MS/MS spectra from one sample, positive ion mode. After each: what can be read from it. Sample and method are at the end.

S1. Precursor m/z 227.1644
99.0441: 21 C5H7O2+
99.0805: 17 C6H11O+
107.0856: 21 C8H11+
109.1013: 100 C8H13+
121.1013: 27
123.0805: 62
125.0962: 47 C8H13O+
127.1118: 35 C8H15O+
133.1012: 23
149.1326: 17 C11H17+
151.1119: 55 C10H15O+
173.1327: 18 C13H17+
191.1432: 24 C13H19O+
209.1538: 49 C13H21O2+
Likely formula C13H22O3 ([M+H]+, ion C13H23O3+). (p = 0.89). It comes off at 286 s.
Chance of each structure for C13H22O3 [M+H]+: 6,6-dimethyl-2,5,10-undecanetrione, CC(=O)CCCC(C)(C)C(=O)CCC(C)=O, p=0.19; something else, p=0.81

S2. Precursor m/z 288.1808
97.0650: 59 C6H9O+
99.0442: 69 C5H7O2+
107.0858: 41 C8H11+
111.0806: 48 C7H11O+
113.0597: 50 C6H9O2+
121.1014: 30
123.0806: 100
123.1169: 40 C9H15+
153.0913: 41 C9H13O2+
175.1122: 38 C12H15O+
193.1224: 31 C12H17O2+
195.1020: 98 C11H15O3+
235.1330: 48 C14H19O3+
253.1438: 65 C14H21O4+
Composition C14H26NO5+; not identified further. (p = 1.00). It comes off at 283 s.

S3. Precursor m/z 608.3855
87.0442: 14 C4H7O2+
89.0599: 100 C4H9O2+
131.0705: 5
133.0861: 66
177.1124: 16 C8H17O4+
591.3585: 5
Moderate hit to HO-PEG13-OH, OCCOCCOCCOCCOCCOCCOCCOCCOCCOCCOCCOCCOCCO; C26H54O14 as [M+NH4]+. The formula is firmer than the structure. It comes off at 267 s.

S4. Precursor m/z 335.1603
122.0602: 6 C7H8NO+
136.0758: 12 C8H10NO+
164.0708: 100 C9H10NO2+
182.0814: 73 C9H12NO3+
Composition C17H23N2O5+; not identified further. (p = 0.97). It comes off at 288 s.
Chance of each structure for C17H22N2O5 [M+H]+: CC(=O)c1c(C)[nH]c(C(=O)N2CC3COCCC3(C(=O)O)C2)c1C, p=0.18; something else, p=0.82

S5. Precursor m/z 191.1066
81.0701: 16 C6H9+
91.0543: 5 C7H7+
107.0856: 5 C8H11+
109.1013: 100 C8H13+
117.0699: 27 C9H9+
131.0856: 30 C10H11+
133.1015: 5
145.1012: 14 C11H13+
149.0960: 8 C10H13O+
159.0808: 6 C11H11O+
163.0755: 11 C10H11O2+
163.1119: 5 C11H15O+
173.0992: 23
191.1077: 19 C12H15O2+ (precursor)
Composition C12H15O2+; not identified further. (p = 1.00). It comes off at 269 s.

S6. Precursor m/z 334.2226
95.0856: 57 C7H11+
97.0649: 65 C6H9O+
101.0598: 37 C5H9O2+
111.0806: 34 C7H11O+
113.0598: 44 C6H9O2+
115.0755: 50 C6H11O2+
123.0805: 68
131.0704: 28 C6H11O3+
137.0962: 30
155.1069: 28 C9H15O2+
169.0862: 28 C9H13O3+
245.1542: 37 C16H21O2+
263.1645: 100 C16H23O3+
281.1751: 41 C16H25O4+
Composition C16H32NO6+; not identified further. (p = 0.99). It comes off at 267 s.

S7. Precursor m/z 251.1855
97.0650: 14 C6H9O+
107.0857: 12 C8H11+
109.1013: 11 C8H13+
117.0911: 100 C6H13O2+
119.0858: 11 C9H11+
121.1014: 14
123.0805: 21
145.1014: 12
175.1118: 12
175.1333: 16 C9H19O3+
191.1064: 13
193.1225: 11
233.1137: 13
251.1867: 18 C12H27O5+ (precursor)
Likely formula C12H26O5 ([M+H]+, ion C12H27O5+). (p = 0.94). It comes off at 263 s.
Chance of each structure for C12H26O5 [M+H]+: Tetrapropylene glycol, CC(O)COC(C)COC(C)COC(C)CO, p=0.16; 3-[3-[3-(3-hydroxypropoxy)propoxy]propoxy]propan-1-ol, OCCCOCCCOCCCOCCCO, p=0.07; CC(O)COC(C)COCC(C)OCC(C)O, p=0.06; CC(O)COCC(C)OC(C)COCC(C)O, p=0.04; something else, p=0.67

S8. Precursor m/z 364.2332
95.0856: 13 C7H11+
97.0649: 62 C6H9O+
99.0440: 10 C5H7O2+
101.0599: 12 C5H9O2+
109.1013: 8 C8H13+
111.0807: 12 C7H11O+
113.0597: 22 C6H9O2+
115.0755: 100 C6H11O2+
123.0805: 18
137.0962: 8
155.1067: 16 C9H15O2+
169.0862: 12 C9H13O3+
171.1018: 9 C9H15O3+
364.2346: 15 C17H34NO7+ (precursor)
Likely formula C17H30O7 ([M+NH4]+, ion C17H34NO7+). (p = 0.98). It comes off at 262 s.

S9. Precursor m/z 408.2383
95.0857: 49 C7H11+
97.0649: 90 C6H9O+
101.0598: 31 C5H9O2+
114.0916: 28 C6H12NO+
115.0755: 100 C6H11O2+
121.1018: 25
123.0805: 73
132.0656: 43 C5H10NO3+
155.1068: 24 C9H15O2+
286.2169: 47 C19H28NO+
302.2487: 23 C20H32NO+
330.2070: 67 C20H28NO3+
346.2380: 74 C21H32NO3+
390.2286: 75 C22H32NO5+
Composition C22H34NO6+; not identified further. (p = 0.99). It comes off at 282 s.

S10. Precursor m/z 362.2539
89.0599: 55 C4H9O2+
97.0649: 71 C6H9O+
107.0259: 50
111.0806: 42 C7H11O+
113.0598: 50 C6H9O2+
115.0755: 100 C6H11O2+
123.0805: 30
133.0859: 34
151.0522: 36
153.0913: 41 C9H13O2+
169.0862: 45 C9H13O3+
171.1021: 35 C9H15O3+
263.1642: 28 C16H23O3+
281.1749: 35 C16H25O4+
Likely formula C18H32O6 ([M+NH4]+, ion C18H36NO6+). (p = 0.95). It comes off at 281 s.

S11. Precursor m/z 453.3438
83.0857: 2 C6H11+
100.1122: 27 C6H14N+
111.0443: 2 C6H7O2+
128.0707: 3 C6H10NO2+
139.0867: 3 C7H11N2O+
182.1541: 8 C11H20NO+
209.1651: 28 C12H21N2O+
210.1491: 26 C12H20NO2+
226.1916: 11 C12H24N3O+
228.1597: 2 C12H22NO3+
326.2806: 5 C18H36N3O2+
336.2285: 9 C18H30N3O3+
435.3335: 34 C24H43N4O3+
453.3441: 100 C24H45N4O4+ (precursor)
Composition C24H45N4O4+; not identified further. Likely class: Lactams. (p = 1.00). It comes off at 268 s.

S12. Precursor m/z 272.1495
117.0700: 29 C9H9+
119.0857: 11 C9H11+
131.0857: 45 C10H11+
133.1012: 11
159.0806: 40 C11H11O+
161.0961: 15 C11H13O+
163.0756: 15 C10H11O2+
177.0912: 55 C11H13O2+
187.0754: 10 C12H11O2+
191.1068: 100 C12H15O2+
205.0861: 21 C12H13O3+
219.1019: 16 C13H15O3+
237.1124: 20 C13H17O4+
255.1230: 9 C13H19O5+
Likely formula C13H18O5 ([M+NH4]+, ion C13H22NO5+). (p = 0.98). It comes off at 264 s.

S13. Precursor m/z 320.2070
95.0856: 4 C7H11+
97.0649: 8 C6H9O+
99.0805: 13 C6H11O+
101.0598: 12 C5H9O2+
107.0856: 5 C8H11+
109.0649: 4 C7H9O+
111.0805: 10 C7H11O+
113.0598: 100 C6H9O2+
115.0755: 5 C6H11O2+
123.0805: 16
125.0963: 6 C8H13O+
127.0754: 13 C7H11O2+
139.0755: 15 C8H11O2+
235.1330: 5 C14H19O3+
Likely formula C15H26O6 ([M+NH4]+, ion C15H30NO6+). (p = 0.94). It comes off at 272 s.
Chance of each structure for C15H26O6 [M+NH4]+: CC1(C)OCC(C2OC(C)(C)OC2C2COC(C)(C)O2)O1, p=0.13; something else, p=0.87

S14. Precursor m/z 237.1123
91.0543: 10 C7H7+
117.0700: 53 C9H9+
119.0856: 17 C9H11+
131.0857: 84 C10H11+
133.1013: 14
159.0807: 62 C11H11O+
161.0962: 16 C11H13O+
163.0755: 26 C10H11O2+
177.0912: 84 C11H13O2+
179.1068: 8 C11H15O2+
187.0756: 12 C12H11O2+
191.1068: 100 C12H15O2+
205.0853: 23 C12H13O3+
219.1017: 9 C13H15O3+
Composition C13H17O4+; not identified further. (p = 1.00). It comes off at 268 s.

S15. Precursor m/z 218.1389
95.0856: 7 C7H11+
109.1013: 18 C8H13+
113.0598: 66 C6H9O2+
119.0857: 5 C9H11+
123.0801: 4
127.1119: 5 C8H15O+
137.0962: 38
155.1068: 51 C9H15O2+
165.0911: 20 C10H13O2+
183.1017: 50 C10H15O3+
201.1122: 100 C10H17O4+
Composition C10H20NO4+; not identified further. (p = 1.00). It comes off at 289 s.

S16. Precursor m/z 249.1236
190.0865: 66 C11H12NO2+
204.1023: 100 C12H14NO2+
232.0972: 18 C13H14NO3+
249.1262: 13 C13H17N2O3+ (precursor)
Likely formula C13H16N2O3 ([M+H]+, ion C13H17N2O3+). (p = 0.93). It comes off at 288 s.
Chance of each structure for C13H16N2O3 [M+H]+: 2-(5-methoxy-1,3-dimethyl-2-oxoindol-3-yl)acetamide, COc1ccc2c(c1)C(C)(CC(N)=O)C(=O)N2C, p=0.30; something else, p=0.70

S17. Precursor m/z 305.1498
95.0854: 7 C7H11+
97.0649: 16 C6H9O+
99.0805: 10 C6H11O+
101.0597: 9 C5H9O2+
115.0754: 44 C6H11O2+
121.1014: 5
123.0805: 11
136.0758: 63 C8H10NO+
152.0708: 26 C8H10NO2+
155.1068: 11 C9H15O2+
164.0707: 100 C9H10NO2+
170.0809: 6 C8H12NO3+
182.0813: 19 C9H12NO3+
287.1368: 6
Ion formula probably C16H21N2O4+. (p = 0.81). It comes off at 285 s.

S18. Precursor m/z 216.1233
83.0858: 47 C6H11+
97.0109: 5
97.0649: 71 C6H9O+
107.0857: 14 C8H11+
109.0650: 30 C7H9O+
111.0806: 5 C7H11O+
123.0807: 5
125.0963: 18 C8H13O+
141.0547: 100 C7H9O3+
153.0911: 19 C9H13O2+
163.0757: 12 C10H11O2+
171.1022: 5 C9H15O3+
181.0861: 10 C10H13O3+
199.0966: 42 C10H15O4+
Likely formula C10H14O4 ([M+NH4]+, ion C10H18NO4+). (p = 0.98). It comes off at 281 s.

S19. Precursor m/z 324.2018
79.0544: 7 C6H7+
95.0490: 9 C6H7O+
95.0856: 27 C7H11+
97.0649: 53 C6H9O+
99.0441: 22 C5H7O2+
101.0598: 33 C5H9O2+
111.0806: 19 C7H11O+
113.0598: 100 C6H9O2+
121.1012: 6
123.0805: 14
131.0704: 21 C6H11O3+
137.0963: 9
155.1068: 6 C9H15O2+
179.1063: 7 C11H15O2+
Likely formula C14H26O7 ([M+NH4]+, ion C14H30NO7+). (p = 0.90). It comes off at 276 s.

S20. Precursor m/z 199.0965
83.0858: 35 C6H11+
93.0700: 7 C7H9+
97.0649: 100 C6H9O+
101.0598: 8 C5H9O2+
107.0856: 17 C8H11+
109.0649: 31 C7H9O+
111.0805: 13 C7H11O+
121.1013: 12
123.0805: 27
125.0962: 12 C8H13O+
135.0806: 10 C9H11O+
141.0547: 30 C7H9O3+
153.0912: 9 C9H13O2+
163.0755: 20 C10H11O2+
Composition C10H15O4+; not identified further. (p = 1.00). It comes off at 281 s.

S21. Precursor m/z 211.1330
83.0493: 15 C5H7O+
107.0856: 14 C8H11+
109.1013: 9 C8H13+
111.0806: 9 C7H11O+
119.0856: 23 C9H11+
123.0805: 19
123.1169: 18 C9H15+
133.1012: 10
147.1169: 41 C11H15+
151.1119: 100 C10H15O+
165.1277: 9 C11H17O+
175.1118: 13 C12H15O+
193.1224: 20 C12H17O2+
211.1324: 12 C12H19O3+ (precursor)
Composition C12H19O3+; not identified further. (p = 1.00). It comes off at 269 s.

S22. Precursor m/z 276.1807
83.0858: 13 C6H11+
95.0857: 22 C7H11+
97.0650: 76 C6H9O+
107.0858: 3
109.0650: 12 C7H9O+
113.0962: 32 C7H13O+
125.0964: 4
137.0962: 4
141.0548: 36 C7H9O3+
153.0912: 6
155.1068: 100 C9H15O2+
181.0862: 3
199.0967: 29 C10H15O4+
Likely formula C13H22O5 ([M+NH4]+, ion C13H26NO5+). (p = 0.94). It comes off at 278 s.

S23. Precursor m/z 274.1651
101.0598: 29 C5H9O2+
109.0649: 16 C7H9O+
111.0442: 49 C6H7O2+
111.0806: 53 C7H11O+
113.0598: 57 C6H9O2+
147.1170: 14 C11H15+
151.1119: 15 C10H15O+
175.1119: 23 C12H15O+
193.1225: 73 C12H17O2+
203.1069: 14 C13H15O2+
211.1331: 40 C12H19O3+
221.1175: 57 C13H17O3+
239.1281: 100 C13H19O4+
257.1386: 31 C13H21O5+
Composition C13H24NO5+; not identified further. (p = 1.00). It comes off at 288 s.

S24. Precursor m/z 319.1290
97.0649: 35 C6H9O+
101.0598: 16 C5H9O2+
113.0597: 15 C6H9O2+
115.0755: 47 C6H11O2+
121.1013: 15
123.0806: 23
124.0839: 14
200.1368: 15
255.1127: 16 C15H15N2O2+
259.1078: 14 C14H15N2O3+
273.1237: 33 C15H17N2O3+
283.1081: 22 C16H15N2O3+
301.1185: 100 C16H17N2O4+
319.1253: 37
Likely formula C16H18N2O5 ([M+H]+, ion C16H19N2O5+). (p = 0.83). It comes off at 277 s.

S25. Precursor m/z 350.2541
95.0857: 17 C7H11+
97.0649: 86 C6H9O+
101.0598: 29 C5H9O2+
115.0755: 100 C6H11O2+
123.0806: 29
136.0759: 27
137.0964: 12
141.0911: 16 C8H13O2+
152.0709: 15 C8H10NO2+
164.0708: 60 C9H10NO2+
169.0865: 11 C9H13O3+
182.0811: 18 C9H12NO3+
287.1395: 13
305.1504: 11
Composition C17H36NO6+; not identified further. (p = 0.99). It comes off at 284 s.

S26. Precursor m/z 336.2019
95.0857: 21 C7H11+
97.0649: 100 C6H9O+
99.0442: 51 C5H7O2+
101.0598: 80 C5H9O2+
109.0650: 38 C7H9O+
115.0755: 83 C6H11O2+
123.0806: 74
125.0599: 33 C7H9O2+
164.0708: 54 C9H10NO2+
165.0741: 64
169.0862: 43 C9H13O3+
182.0815: 42 C9H12NO3+
183.0850: 48
203.0917: 25 C9H15O5+
Composition C15H30NO7+; not identified further. (p = 0.98). It comes off at 288 s.

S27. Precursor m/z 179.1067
91.0541: 17 C7H7+
93.0700: 14 C7H9+
95.0492: 21 C6H7O+
105.0699: 35 C8H9+
107.0853: 18 C8H11+
119.0858: 38 C9H11+
121.0649: 16 C8H9O+
121.1014: 20
133.0649: 13 C9H9O+
133.1012: 47
137.0963: 85
151.0758: 14 C9H11O2+
161.0962: 42 C11H13O+
179.1064: 100 C11H15O2+ (precursor)
Composition C11H15O2+; not identified further. (p = 1.00). It comes off at 265 s.

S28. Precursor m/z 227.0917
97.0650: 14 C6H9O+
107.0856: 13 C8H11+
109.0649: 15 C7H9O+
121.1013: 29
123.0806: 35
149.0598: 15 C9H9O2+
149.0964: 15 C10H13O+
163.1121: 14
167.0705: 100 C9H11O3+
167.1069: 14
177.0548: 50 C10H9O3+
191.1068: 12
209.1173: 14
227.0918: 11 C11H15O5+ (precursor)
Likely formula C11H14O5 ([M+H]+, ion C11H15O5+). (p = 0.83). It comes off at 261 s.
Chance of each structure for C11H14O5 [M+H]+: COC(=O)C1=COC(O)C2C1CC1OC12C, p=0.08; Sarracenin, COC(=O)C1=COC2OC3CC1C2C(C)O3, p=0.05; something else, p=0.87

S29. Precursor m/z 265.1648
101.0599: 3
103.0755: 15 C5H11O2+
107.0855: 3
117.0911: 7 C6H13O2+
131.0704: 100 C6H11O3+
159.1167: 3
187.1119: 3
191.0702: 8
205.1223: 3
229.1223: 4
247.1312: 7
Likely formula C12H24O6 ([M+H]+, ion C12H25O6+). (p = 0.94). It comes off at 274 s.
Chance of each structure for C12H24O6 [M+H]+: CC(O)COC(C)COC(C)COC(C)C(=O)O (in silico), p=0.15; 2-[2-(2-hydroxypropoxy)propoxy]propyl 2-hydroxypropanoate, CC(O)COC(C)COC(C)COC(=O)C(C)O, p=0.05; 18-Crown-6, C1COCCOCCOCCOCCOCCO1, p=0.03; something else, p=0.77

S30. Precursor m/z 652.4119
87.0442: 16 C4H7O2+
89.0599: 100 C4H9O2+
131.0705: 5 C6H11O3+
133.0861: 63
177.1125: 15 C8H17O4+
635.3886: 3
Formula C28H58O15, ion [M+NH4]+. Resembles HO-PEG14-OH (C(COCCOCCOCCOCCOCCOCCOCCOCCOCCO)OCCOCCOCCOCCO) but not peak for peak; possibly an isomer. It comes off at 271 s.

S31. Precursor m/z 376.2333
97.0649: 41 C6H9O+
99.0442: 76 C5H7O2+
101.0598: 89 C5H9O2+
109.0648: 25 C7H9O+
109.1014: 26 C8H13+
121.1013: 35
123.0805: 100
137.0964: 33
139.0755: 29 C8H11O2+
141.0911: 22 C8H13O2+
169.0861: 63 C9H13O3+
179.1069: 24 C11H15O2+
199.1328: 21 C11H19O3+
267.1595: 83 C15H23O4+
Likely formula C18H30O7 ([M+NH4]+, ion C18H34NO7+). (p = 0.94). It comes off at 283 s.

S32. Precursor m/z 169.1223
81.0701: 21 C6H9+
93.0700: 7 C7H9+
95.0856: 14 C7H11+
100.1121: 8
109.0649: 32 C7H9O+
109.1013: 72 C8H13+
111.0805: 100 C7H11O+
113.0598: 16 C6H9O2+
123.0806: 16
123.1169: 18 C9H15+
125.1074: 17
127.1119: 90 C8H15O+
137.0234: 8
169.1225: 24 C10H17O2+ (precursor)
Composition C10H17O2+; not identified further. (p = 1.00). It comes off at 270 s.

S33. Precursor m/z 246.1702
101.0598: 59 C5H9O2+
107.0857: 6 C8H11+
113.0598: 23 C6H9O2+
119.0857: 18 C9H11+
121.1014: 6
123.0806: 8
123.1169: 7 C9H15+
147.1170: 87 C11H15+
151.1119: 62 C10H15O+
165.1276: 6 C11H17O+
169.1225: 8 C10H17O2+
175.1119: 14 C12H15O+
193.1225: 38 C12H17O2+
211.1331: 100 C12H19O3+
Composition C12H24NO4+; not identified further. (p = 1.00). It comes off at 274 s.

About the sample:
Organism: Pseudo-nitzschia cuspidata
Mass spectrometer: Q Exactive
Treatment: jasmonic acid
Method: Q Exactive
Title: 220420 PcuspJA EnvMetabOrbi
